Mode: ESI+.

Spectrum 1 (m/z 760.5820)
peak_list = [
    (184.0740,100,"C5H15NO4P+"),
    (185.0753,16),
    (760.5846,15,"C42H83NO8P+ (precursor)"),
    (184.1742,14),
    (130.1081,10),
    (305.1378,9),
    (617.4555,9,"C34H66O7P+"),
    (183.0859,9),
    (227.1777,9),
    (141.1108,9),
    (131.1236,8),
    (758.5871,8),
    (522.3564,8,"C26H53NO7P+"),
    (125.0008,8,"C2H6O4P+")
]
PC 34:1, C42H82NO8P, [M+H]+; phosphatidylcholine by its class-specific fragments. RT = 1.4 min

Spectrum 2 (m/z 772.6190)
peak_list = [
    (184.0731,100,"C5H15NO4P+"),
    (185.0773,14),
    (772.6136,11,"C44H87NO7P+ (precursor)"),
    (339.2882,9,"C21H39O3+"),
    (86.0976,8),
    (200.0296,8),
    (83.0829,7),
    (549.1233,7),
    (590.6055,7),
    (215.1175,7),
    (231.0530,7),
    (97.9488,7),
    (709.5239,7),
    (512.9307,7)
]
[M+H]+ of PC O-36:2, C44H86NO7P (rule-based lipid annotation). Sum composition; the individual chains are not resolved. RT = 1.4 min

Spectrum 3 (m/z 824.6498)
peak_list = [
    (184.0738,100,"C5H15NO4P+"),
    (822.5314,24),
    (185.0788,19),
    (324.9867,15),
    (111.1144,14),
    (199.1481,13,"C15H19+"),
    (179.1242,13),
    (344.9511,12),
    (143.0137,12),
    (641.5851,12,"C43H77O3+"),
    (155.1072,12,"C9H15O2+"),
    (193.2260,12),
    (244.9131,12),
    (195.0013,12)
]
Lipid: PC O-40:4 (C48H90NO7P, [M+H]+). Only the total of carbons and double bonds is known. RT = 2.9 min

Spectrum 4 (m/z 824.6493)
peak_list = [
    (184.0718,100,"C9H12O4+•"),
    (764.5587,19),
    (757.5625,11),
    (821.6239,11),
    (763.5325,9),
    (615.5859,9),
    (706.4759,8),
    (140.0646,8),
    (765.5002,8),
    (315.1715,8,"C16H28O4P+"),
    (165.1581,8),
    (388.2972,8),
    (824.6615,8,"C48H91NO7P+ (precursor)"),
    (47.0332,8)
]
ether phosphatidylcholine; PC O-40:4; C48H90NO7P; [M+H]+. RT = 3.0 min

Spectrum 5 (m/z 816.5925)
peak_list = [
    (184.0736,100,"C5H15NO4P+"),
    (757.5064,24),
    (757.5479,19,"C46H78O6P+"),
    (185.0820,18,"C9H13O4+"),
    (758.5059,13),
    (279.0026,12),
    (676.7621,11),
    (121.1002,11,"C9H13+"),
    (540.8315,11),
    (252.8692,11),
    (310.9401,11),
    (348.9501,11),
    (812.5949,11),
    (481.8528,10)
]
ether phosphatidylcholine; PC O-40:8; C48H82NO7P; [M+H]+. RT = 3.1 min

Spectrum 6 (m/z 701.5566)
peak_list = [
    (184.0734,100,"C5H15NO4P+"),
    (339.2915,24),
    (337.2656,17),
    (281.8322,16),
    (269.8973,16),
    (245.9066,15),
    (559.5172,15),
    (124.0870,14),
    (214.0028,14,"C8H7O5P+•"),
    (190.0203,13),
    (256.9636,13),
    (258.1088,12,"C8H21NO6P+"),
    (411.9377,12),
    (88.0417,12)
]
sphingomyelin; SM 34:2;O2; C39H77N2O6P; [M+H]+. RT = 3.5 min

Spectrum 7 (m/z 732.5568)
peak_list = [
    (184.0721,100,"C5H15NO4P+"),
    (337.2710,22),
    (339.2936,19,"C24H37N+•"),
    (147.0302,15),
    (125.0073,14),
    (258.8113,13),
    (519.9825,12),
    (244.8660,12),
    (360.9334,12),
    (383.8941,12),
    (663.2541,12),
    (163.1050,11),
    (184.8924,11),
    (239.8896,11)
]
Level 3: PC 32:1 | C40H78NO8P | [M+H]+. RT = 3.8 min

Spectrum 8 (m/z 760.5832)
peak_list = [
    (184.0729,100,"C5H15NO4P+"),
    (616.4235,18),
    (147.9839,16),
    (698.5187,15),
    (234.0269,15),
    (158.9857,14),
    (147.0182,14),
    (87.0428,14),
    (549.8552,14),
    (241.2464,13),
    (435.9814,13),
    (185.0817,12,"C9H13O4+"),
    (559.5137,12),
    (479.1115,12)
]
Fragments are those of a phosphatidylcholine. Mass fits PC 34:1, C42H82NO8P, as [M+H]+. Only the total of carbons and double bonds is known. RT = 4.0 min

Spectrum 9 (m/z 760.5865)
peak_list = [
    (184.0732,100,"C5H15NO4P+"),
    (208.8831,18),
    (127.8369,17),
    (200.9471,17),
    (348.9805,17),
    (718.4868,16),
    (184.1093,15,"C6H19NO3P+"),
    (134.0211,15),
    (354.9024,14),
    (419.1171,14),
    (185.0720,14),
    (181.0874,13),
    (327.9961,13),
    (331.9248,13)
]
Lipid: PC 34:1 (C42H82NO8P, [M+H]+). Sum composition; the individual chains are not resolved. RT = 4.1 min

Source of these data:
Instrument: maXis
Study design: Cross-sectional and some longitudinal sputum samples from adult patients were profiled by untargeted LC-MS/MS to relate sputum metabolome to disease severity and microbiome. Samples were extracted with ethyl acetate/methanol and with ethanol.
Sample: method: C18 reversed-phase, positive ESI, maXis qTOF; run type: blank
Dataset: Cross Sectional CF Sputum Samples
